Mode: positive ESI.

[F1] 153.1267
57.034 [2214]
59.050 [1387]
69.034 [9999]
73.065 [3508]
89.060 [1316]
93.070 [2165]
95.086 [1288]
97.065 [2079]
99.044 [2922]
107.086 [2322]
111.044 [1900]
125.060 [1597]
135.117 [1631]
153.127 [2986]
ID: Composition C10H17O+; not identified further. Estimated probability 1.00. It comes off at 2.2 min.
Peak assignments: m/z 153.127 precursor; m/z 135.117 C10H15+ loss of H2O; m/z 107.086 C8H11+ loss of C2H6O; m/z 97.065 C6H9O+ loss of C4H8; m/z 95.086 C7H11+ loss of C3H6O; m/z 93.070 C7H9+ loss of C3H8O; m/z 73.065 C4H9O+ loss of C6H8; m/z 69.034 C4H5O+ loss of C6H12; m/z 59.050 C3H7O+ loss of C7H10; m/z 57.034 C3H5O+ loss of C7H12

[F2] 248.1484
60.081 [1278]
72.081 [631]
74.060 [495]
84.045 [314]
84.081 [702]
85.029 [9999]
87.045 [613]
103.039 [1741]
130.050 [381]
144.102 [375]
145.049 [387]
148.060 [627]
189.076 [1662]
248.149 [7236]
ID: Lipid: CAR 4:0;O (C11H21NO5, [M+H]+). It comes off at 1.3 min.
Peak assignments: m/z 248.149 precursor; m/z 189.076 C8H13O5+ loss of C3H9N; m/z 148.060 C5H10NO4+; m/z 103.039 C4H7O3+; m/z 87.045 C4H7O2+; m/z 85.029 C4H5O2+; m/z 84.081 C5H10N+; m/z 74.060 C3H8NO+; m/z 72.081 C4H10N+; m/z 60.081 C3H10N+

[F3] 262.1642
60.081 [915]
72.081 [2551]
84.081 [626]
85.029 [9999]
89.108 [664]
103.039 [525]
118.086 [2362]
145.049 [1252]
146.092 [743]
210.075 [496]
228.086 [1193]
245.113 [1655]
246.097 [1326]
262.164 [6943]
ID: Fragments are those of a acylcarnitine. Mass fits CAR 5:0;O, C12H23NO5, as [M+H]+. It comes off at 1.4 min.
Peak assignments: m/z 262.164 precursor; m/z 145.049 C6H9O4+; m/z 118.086 C5H12NO2+; m/z 103.039 C4H7O3+; m/z 85.029 C4H5O2+; m/z 84.081 C5H10N+; m/z 72.081 C4H10N+; m/z 60.081 C3H10N+

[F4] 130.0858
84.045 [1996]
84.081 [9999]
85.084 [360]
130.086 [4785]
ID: Ion C6H12NO2+, likely [M+H]+ of C6H11NO2; structure open. Estimated probability 0.99. It comes off at 1.4 min.
Peak assignments: m/z 130.086 precursor; m/z 84.081 C5H10N+ loss of CH2O2; m/z 84.045 C4H6NO+ loss of C2H6O
Candidates for C6H11NO2 [M+H]+, with the chance of each: Pipecolic acid, O=C(O)C1CCCCN1: 0.35; not listed: 0.65

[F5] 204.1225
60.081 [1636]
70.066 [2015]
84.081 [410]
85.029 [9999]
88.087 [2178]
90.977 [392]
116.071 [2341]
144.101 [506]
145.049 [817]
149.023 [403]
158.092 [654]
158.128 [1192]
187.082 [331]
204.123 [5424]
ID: Composition C9H18NO4+; not identified further. Estimated probability 1.00. It comes off at 1.3 min.
Peak assignments: m/z 204.123 precursor; m/z 145.049 C6H9O4+ loss of C3H9N; m/z 144.101 C7H14NO2+ loss of C2H4O2; m/z 116.071 C5H10NO2+ loss of C4H8O2; m/z 85.029 C4H5O2+; m/z 84.081 C5H10N+; m/z 70.066 C4H8N+; m/z 60.081 C3H10N+

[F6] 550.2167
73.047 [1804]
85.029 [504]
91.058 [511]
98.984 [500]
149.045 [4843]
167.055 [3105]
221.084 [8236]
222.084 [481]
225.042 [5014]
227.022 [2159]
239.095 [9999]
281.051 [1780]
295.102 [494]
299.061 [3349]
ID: No confident match or formula. It comes off at 2.1 min.

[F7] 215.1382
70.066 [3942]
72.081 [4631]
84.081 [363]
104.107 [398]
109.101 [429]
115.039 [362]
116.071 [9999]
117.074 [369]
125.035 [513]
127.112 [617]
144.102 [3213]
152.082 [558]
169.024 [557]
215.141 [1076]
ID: Tentative: Valylproline (C10H18N2O3, [M+H]+), C(C)(C)C(N)C(=O)N1CCCC1C(=O)O, or a close isomer. It comes off at 1.7 min.
Peak assignments: m/z 215.141 precursor; m/z 116.071 C5H10NO2+ loss of C5H9NO; m/z 84.081 C5H10N+; m/z 72.081 C4H10N+; m/z 70.066 C4H8N+

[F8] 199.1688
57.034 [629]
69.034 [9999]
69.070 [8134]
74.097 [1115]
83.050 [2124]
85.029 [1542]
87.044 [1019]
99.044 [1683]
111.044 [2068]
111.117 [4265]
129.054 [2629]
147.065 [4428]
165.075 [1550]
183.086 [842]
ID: Composition C12H23O2+; not identified further. Estimated probability 0.91. It comes off at 2.0 min.
Peak assignments: m/z 111.117 C8H15+ loss of C4H8O2; m/z 99.044 C5H7O2+; m/z 87.044 C4H7O2+; m/z 85.029 C4H5O2+; m/z 83.050 C5H7O+; m/z 69.070 C5H9+; m/z 69.034 C4H5O+; m/z 57.034 C3H5O+

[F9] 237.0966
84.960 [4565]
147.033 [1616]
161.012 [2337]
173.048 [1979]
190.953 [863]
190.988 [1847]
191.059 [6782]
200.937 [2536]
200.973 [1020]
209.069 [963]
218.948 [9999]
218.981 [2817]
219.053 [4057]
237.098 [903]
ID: Unassigned. It comes off at 1.1 min.

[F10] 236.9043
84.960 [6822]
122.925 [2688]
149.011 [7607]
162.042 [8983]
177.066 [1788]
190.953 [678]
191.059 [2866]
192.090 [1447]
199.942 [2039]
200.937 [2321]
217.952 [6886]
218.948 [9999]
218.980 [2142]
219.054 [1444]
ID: Unknown. It comes off at 1.2 min.

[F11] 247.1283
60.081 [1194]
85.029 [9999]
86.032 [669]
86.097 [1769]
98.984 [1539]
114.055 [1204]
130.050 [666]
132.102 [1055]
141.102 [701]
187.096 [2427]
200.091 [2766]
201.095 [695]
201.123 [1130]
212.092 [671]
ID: Ion C10H19N2O5+, likely [M+H]+ of C10H18N2O5; structure open. Estimated probability 0.96. It comes off at 2.1 min.
Peak assignments: m/z 212.092 C10H14NO4+ loss of H2O + NH3; m/z 201.123 C9H17N2O3+ loss of CH2O2; m/z 200.091 C9H14NO4+ loss of CH5NO; m/z 187.096 C9H15O4+ loss of CH4N2O; m/z 141.102 C7H13N2O+; m/z 132.102 C6H14NO2+; m/z 130.050 C5H8NO3+; m/z 114.055 C5H8NO2+; m/z 86.097 C5H12N+; m/z 85.029 C4H5O2+; m/z 60.081 C3H10N+

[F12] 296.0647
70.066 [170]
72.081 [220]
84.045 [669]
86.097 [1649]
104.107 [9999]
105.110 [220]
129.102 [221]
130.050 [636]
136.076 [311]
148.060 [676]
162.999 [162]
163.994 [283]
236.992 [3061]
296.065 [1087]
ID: [M+K]+ of C8H20NO6P: Glycero-3-phosphocholine, C[N+](C)(C)CCOP(=O)([O-])OCC(O)CO. Estimated probability 0.93. It comes off at 1.4 min.
Peak assignments: m/z 296.065 precursor; m/z 236.992 C5H11KO6P+ from *CCOP(=O)([O-])OCC(O)CO; m/z 130.050 C5H8NO3+; m/z 104.107 C5H14NO+ choline; m/z 86.097 C5H12N+; m/z 84.045 C4H6NO+
Candidates for C8H20NO6P [M+K]+, with the chance of each: Glycero-3-phosphocholine, C[N+](C)(C)CCOP(=O)([O-])OCC(O)CO: 0.93; not listed: 0.07

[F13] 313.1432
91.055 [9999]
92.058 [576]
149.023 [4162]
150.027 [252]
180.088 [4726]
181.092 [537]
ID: [M+H]+ of C19H20O4: Benzyl butyl phthalate, CCCCOC(=O)c1ccccc1C(=O)OCc1ccccc1, or an isomer much like it. Estimated probability 0.95. It comes off at 2.2 min.
Peak assignments: m/z 149.023 C8H5O3+; m/z 91.055 C7H7+
Candidates for C19H20O4 [M+H]+, with the chance of each: Benzyl butyl phthalate, CCCCOC(=O)c1ccccc1C(=O)OCc1ccccc1: 0.47; not listed: 0.53

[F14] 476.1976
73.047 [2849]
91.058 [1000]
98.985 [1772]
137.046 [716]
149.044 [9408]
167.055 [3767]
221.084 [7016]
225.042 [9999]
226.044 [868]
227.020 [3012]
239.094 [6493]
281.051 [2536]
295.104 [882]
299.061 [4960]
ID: No annotation. It comes off at 2.3 min.

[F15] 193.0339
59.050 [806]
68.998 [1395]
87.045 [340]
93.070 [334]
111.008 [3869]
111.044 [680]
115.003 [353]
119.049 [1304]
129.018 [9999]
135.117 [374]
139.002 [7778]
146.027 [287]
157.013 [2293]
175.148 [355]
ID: Ion C6H9O7+, likely [M+H]+ of C6H8O7; structure open. Estimated probability 0.97. It comes off at 2.4 min.
Peak assignments: m/z 157.013 C6H5O5+ loss of 2 H2O; m/z 129.018 C5H5O4+ loss of CH2O2 + H2O; m/z 111.008 C5H3O3+ loss of CH6O4; m/z 68.998 C3HO2+; m/z 59.050 C3H7O+
Candidates for C6H8O7 [M+H]+, with the chance of each: Citric acid, O=C(O)CC(O)(CC(=O)O)C(=O)O: 0.48; 2-(dioxiran-3-ylmethyl)-2-hydroxybutanedioic acid, O=C(O)CC(O)(CC1OO1)C(=O)O: 0.06; 2-[(3R)-3,5,5-trihydroxy-2-oxooxolan-3-yl]acetic acid, O=C(O)CC1(O)CC(O)(O)OC1=O: 0.03; not listed: 0.43

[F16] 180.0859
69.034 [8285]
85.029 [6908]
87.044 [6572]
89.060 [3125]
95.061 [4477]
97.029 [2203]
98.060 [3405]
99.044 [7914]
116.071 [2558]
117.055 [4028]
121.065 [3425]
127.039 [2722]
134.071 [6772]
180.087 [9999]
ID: Composition C6H14NO5+; not identified further. Estimated probability 1.00. It comes off at 1.5 min.
Peak assignments: m/z 180.087 precursor; m/z 127.039 C6H7O3+ loss of 2 H2O + NH3; m/z 117.055 C5H9O3+ loss of CH5NO2; m/z 116.071 C5H10NO2+ loss of CH2O2 + H2O; m/z 99.044 C5H7O2+ loss of CH7NO3; m/z 98.060 C5H8NO+ loss of CH6O4; m/z 97.029 C5H5O2+ loss of CH9NO3; m/z 89.060 C4H9O2+ loss of C2H5NO3; m/z 87.044 C4H7O2+ loss of C2H7NO3; m/z 85.029 C4H5O2+ loss of C2H9NO3; m/z 69.034 C4H5O+
Candidates, with the chance of each: 1,6-anhydro-b-glucose, OC1C2COC(O2)C(O)C1O as [M+NH4]+: 0.17; 2-amino-6-(hydroxymethyl)oxane-3,4,5-triol, NC1OC(CO)C(O)C(O)C1O as [M+H]+: 0.05; not listed: 0.78

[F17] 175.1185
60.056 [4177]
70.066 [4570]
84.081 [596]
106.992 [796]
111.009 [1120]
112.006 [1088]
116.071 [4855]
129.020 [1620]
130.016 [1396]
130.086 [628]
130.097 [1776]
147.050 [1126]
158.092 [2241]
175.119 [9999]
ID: Formula C6H14N4O2, ion [M+H]+. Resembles Arginine (N=C(N)NCCCC(N)C(=O)O) but not peak for peak; possibly an isomer. It comes off at 1.1 min.
Peak assignments: m/z 175.119 precursor; m/z 158.092 C6H12N3O2+ loss of NH3; m/z 130.097 C5H12N3O+ loss of CH3NO; m/z 116.071 C5H10NO2+ loss of CH5N3; m/z 70.066 C4H8N+

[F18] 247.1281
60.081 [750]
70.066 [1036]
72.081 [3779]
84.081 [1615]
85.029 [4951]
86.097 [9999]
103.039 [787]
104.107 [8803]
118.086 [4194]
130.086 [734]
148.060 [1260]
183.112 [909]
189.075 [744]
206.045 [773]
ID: Ion C10H19N2O5+, likely [M+H]+ of C10H18N2O5; structure open. Likely class: Carboxylic acids and derivatives. Estimated probability 0.99. It comes off at 1.5 min.
Peak assignments: m/z 189.075 C8H13O5+ loss of C2H6N2; m/z 183.112 C9H15N2O2+ loss of CH2O2 + H2O; m/z 148.060 C5H10NO4+ loss of C5H9NO; m/z 130.086 C6H12NO2+; m/z 118.086 C5H12NO2+; m/z 104.107 C5H14NO+; m/z 103.039 C4H7O3+; m/z 86.097 C5H12N+; m/z 85.029 C4H5O2+; m/z 84.081 C5H10N+; m/z 72.081 C4H10N+; m/z 70.066 C4H8N+; m/z 60.081 C3H10N+

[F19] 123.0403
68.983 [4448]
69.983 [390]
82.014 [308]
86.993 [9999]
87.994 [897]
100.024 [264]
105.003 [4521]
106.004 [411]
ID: No annotation. It comes off at 1.1 min.

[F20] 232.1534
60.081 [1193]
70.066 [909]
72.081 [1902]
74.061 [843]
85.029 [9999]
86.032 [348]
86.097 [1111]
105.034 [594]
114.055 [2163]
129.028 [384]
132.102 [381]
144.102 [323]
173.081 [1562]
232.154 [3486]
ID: Level 3: CAR 4:0 | C11H21NO4 | [M+H]+. It comes off at 1.8 min.
Peak assignments: m/z 232.154 precursor; m/z 173.081 C8H13O4+ loss of C3H9N; m/z 114.055 C5H8NO2+; m/z 105.034 C7H5O+; m/z 86.097 C5H12N+; m/z 85.029 C4H5O2+; m/z 74.061 C3H8NO+; m/z 72.081 C4H10N+; m/z 70.066 C4H8N+; m/z 60.081 C3H10N+

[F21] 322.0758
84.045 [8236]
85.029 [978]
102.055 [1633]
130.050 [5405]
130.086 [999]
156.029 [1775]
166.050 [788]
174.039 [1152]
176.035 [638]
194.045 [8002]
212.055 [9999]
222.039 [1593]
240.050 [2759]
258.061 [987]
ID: Ion C11H16NO10+, likely [M+H]+ of C11H15NO10; structure open. Estimated probability 0.99. It comes off at 2.1 min.
Peak assignments: m/z 258.061 C10H12NO7+ loss of CH2O2 + H2O; m/z 240.050 C10H10NO6+ loss of CH6O4; m/z 222.039 C10H8NO5+; m/z 212.055 C9H10NO5+; m/z 194.045 C9H8NO4+; m/z 176.035 C9H6NO3+; m/z 174.039 C6H8NO5+; m/z 166.050 C8H8NO3+; m/z 156.029 C6H6NO4+; m/z 130.086 C6H12NO2+; m/z 130.050 C5H8NO3+; m/z 102.055 C4H8NO2+; m/z 85.029 C4H5O2+; m/z 84.045 C4H6NO+
Candidates for C11H15NO10 [M+H]+, with the chance of each: O=C(O)CCC(NC(=O)CC(O)(CC(=O)O)C(=O)O)C(=O)O: 0.30; O=C(O)CCC(NC(=O)C(O)(CC(=O)O)CC(=O)O)C(=O)O: 0.23; NC(CCC(=O)O)C(=O)OC(CC(=O)O)(CC(=O)O)C(=O)O: 0.05; not listed: 0.42

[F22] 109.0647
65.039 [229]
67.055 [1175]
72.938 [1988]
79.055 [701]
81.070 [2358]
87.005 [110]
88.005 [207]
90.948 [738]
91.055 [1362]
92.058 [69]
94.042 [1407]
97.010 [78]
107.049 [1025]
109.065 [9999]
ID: Ion C7H9O+, likely [M+H]+ of C7H8O; structure open. Estimated probability 0.99. It comes off at 1.0 min.
Peak assignments: m/z 109.065 precursor; m/z 94.042 C6H6O+•; m/z 91.055 C7H7+ loss of H2O; m/z 81.070 C6H9+ loss of CO; m/z 79.055 C6H7+ loss of CH2O; m/z 67.055 C5H7+ loss of C2H2O; m/z 65.039 C5H5+ loss of C2H4O

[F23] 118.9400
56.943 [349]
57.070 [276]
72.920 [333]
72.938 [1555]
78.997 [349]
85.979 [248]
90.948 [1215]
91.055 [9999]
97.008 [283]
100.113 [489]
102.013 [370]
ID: No confident match or formula. It comes off at 0.9 min.

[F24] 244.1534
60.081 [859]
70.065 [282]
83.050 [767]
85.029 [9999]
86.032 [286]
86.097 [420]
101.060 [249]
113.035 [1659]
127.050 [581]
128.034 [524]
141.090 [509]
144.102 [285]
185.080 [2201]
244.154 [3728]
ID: Lipid: CAR 5:1 (C12H21NO4, [M+H]+). It comes off at 2.1 min.
Peak assignments: m/z 244.154 precursor; m/z 185.080 C9H13O4+ loss of C3H9N; m/z 141.090 C8H13O2+; m/z 128.034 C5H6NO3+; m/z 86.097 C5H12N+; m/z 85.029 C4H5O2+; m/z 83.050 C5H7O+; m/z 60.081 C3H10N+

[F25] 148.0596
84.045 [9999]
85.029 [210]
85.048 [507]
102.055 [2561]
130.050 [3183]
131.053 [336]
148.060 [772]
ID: Neutral formula C5H9NO4 ([M+H]+); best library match glutamic acid, SMILES NC(CCC(=O)O)C(=O)O. It comes off at 1.6 min.
Peak assignments: m/z 148.060 precursor; m/z 130.050 C5H8NO3+ loss of H2O; m/z 102.055 C4H8NO2+ loss of CH2O2; m/z 85.029 C4H5O2+ loss of CH5NO2; m/z 84.045 C4H6NO+ loss of CH2O2 + H2O

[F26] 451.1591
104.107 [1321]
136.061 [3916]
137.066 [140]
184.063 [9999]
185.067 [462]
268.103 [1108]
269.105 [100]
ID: Unknown. It comes off at 1.5 min.

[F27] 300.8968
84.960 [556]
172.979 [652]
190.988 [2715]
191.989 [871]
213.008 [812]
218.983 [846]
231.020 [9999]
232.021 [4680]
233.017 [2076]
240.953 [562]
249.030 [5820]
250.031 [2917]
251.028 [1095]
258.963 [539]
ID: Not annotated. It comes off at 1.1 min.

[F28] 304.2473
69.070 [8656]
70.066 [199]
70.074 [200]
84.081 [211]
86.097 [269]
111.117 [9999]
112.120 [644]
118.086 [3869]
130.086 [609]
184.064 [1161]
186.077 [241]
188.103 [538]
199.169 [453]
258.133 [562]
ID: Composition C16H34NO4+; not identified further. Likely class: Carboxylic acids and derivatives. Estimated probability 1.00. It comes off at 1.8 min.
Peak assignments: m/z 199.169 C12H23O2+; m/z 111.117 C8H15+; m/z 69.070 C5H9+

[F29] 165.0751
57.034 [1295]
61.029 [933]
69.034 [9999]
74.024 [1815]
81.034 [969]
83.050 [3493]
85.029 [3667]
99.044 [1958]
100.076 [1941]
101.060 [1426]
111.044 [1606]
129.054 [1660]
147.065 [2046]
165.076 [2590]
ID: Composition C6H13O5+; not identified further. Estimated probability 1.00. It comes off at 1.5 min.
Peak assignments: m/z 165.076 precursor; m/z 147.065 C6H11O4+ loss of H2O; m/z 129.054 C6H9O3+ loss of 2 H2O; m/z 111.044 C6H7O2+ loss of 3 H2O; m/z 101.060 C5H9O2+ loss of CH2O2 + H2O; m/z 99.044 C5H7O2+ loss of CH6O3; m/z 85.029 C4H5O2+ loss of C2H8O3; m/z 83.050 C5H7O+ loss of CH6O4; m/z 81.034 C5H5O+ loss of CH8O4; m/z 69.034 C4H5O+ loss of C2H8O4; m/z 61.029 C2H5O2+; m/z 57.034 C3H5O+

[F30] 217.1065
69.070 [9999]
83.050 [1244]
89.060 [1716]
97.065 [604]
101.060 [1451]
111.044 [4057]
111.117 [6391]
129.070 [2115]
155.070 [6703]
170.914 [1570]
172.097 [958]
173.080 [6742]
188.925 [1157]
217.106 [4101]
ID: Ion C10H17O5+, likely [M+H]+ of C10H16O5; structure open. Estimated probability 0.86. It comes off at 2.2 min.
Peak assignments: m/z 217.106 precursor; m/z 173.080 C8H13O4+ loss of C2H4O; m/z 155.070 C8H11O3+ loss of C2H6O2; m/z 111.117 C8H15+; m/z 111.044 C6H7O2+; m/z 101.060 C5H9O2+; m/z 97.065 C6H9O+; m/z 89.060 C4H9O2+; m/z 83.050 C5H7O+; m/z 69.070 C5H9+
Candidates, with the chance of each: Lactone G (AA-DEG), O=C1CCCCC(=O)OCCOCCO1 as [M+H]+: 0.30; bis(2-hydroxyethyl) hexanedioate, O=C(CCCCC(=O)OCCO)OCCO as [M+H-H2O]+: 0.10; 6-[2-(2-hydroxyethoxy)ethoxy]-6-oxohexanoic acid, O=C(O)CCCCC(=O)OCCOCCO as [M+H-H2O]+: 0.03; not listed: 0.57

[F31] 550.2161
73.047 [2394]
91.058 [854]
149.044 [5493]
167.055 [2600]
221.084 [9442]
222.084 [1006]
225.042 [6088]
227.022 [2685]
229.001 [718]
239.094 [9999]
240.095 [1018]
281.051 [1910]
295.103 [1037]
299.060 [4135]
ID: No confident match or formula. It comes off at 1.0 min.

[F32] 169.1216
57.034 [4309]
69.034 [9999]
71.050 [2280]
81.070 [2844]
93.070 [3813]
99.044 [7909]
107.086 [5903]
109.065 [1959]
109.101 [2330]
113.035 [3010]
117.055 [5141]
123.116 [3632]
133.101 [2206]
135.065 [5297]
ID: Composition C10H17O2+; not identified further. Estimated probability 1.00. It comes off at 1.8 min.
Peak assignments: m/z 133.101 C10H13+ loss of 2 H2O; m/z 123.116 C9H15+ loss of CH2O2; m/z 109.101 C8H13+ loss of C2H4O2; m/z 109.065 C7H9O+ loss of C3H8O; m/z 107.086 C8H11+ loss of C2H6O2; m/z 99.044 C5H7O2+ loss of C5H10; m/z 93.070 C7H9+ loss of C3H8O2; m/z 81.070 C6H9+ loss of C4H8O2; m/z 71.050 C4H7O+ loss of C6H10O; m/z 69.034 C4H5O+; m/z 57.034 C3H5O+

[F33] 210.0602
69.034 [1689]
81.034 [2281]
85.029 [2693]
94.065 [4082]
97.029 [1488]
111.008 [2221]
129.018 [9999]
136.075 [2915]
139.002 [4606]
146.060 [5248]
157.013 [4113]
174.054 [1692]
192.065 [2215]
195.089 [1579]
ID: Composition C6H12NO7+; not identified further. Estimated probability 0.99. It comes off at 1.8 min.
Peak assignments: m/z 157.013 C6H5O5+ loss of 2 H2O + NH3; m/z 129.018 C5H5O4+ loss of CH7NO3; m/z 111.008 C5H3O3+ loss of CH9NO4; m/z 97.029 C5H5O2+; m/z 85.029 C4H5O2+; m/z 81.034 C5H5O+; m/z 69.034 C4H5O+
Candidates for C6H8O7 [M+NH4]+, with the chance of each: Citric acid, O=C(O)CC(O)(CC(=O)O)C(=O)O: 0.35; not listed: 0.65

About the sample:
The study covers: Bacteria, Fungi
Instrument: Q Exactive Plus
Material: building material coupon swab
Setting: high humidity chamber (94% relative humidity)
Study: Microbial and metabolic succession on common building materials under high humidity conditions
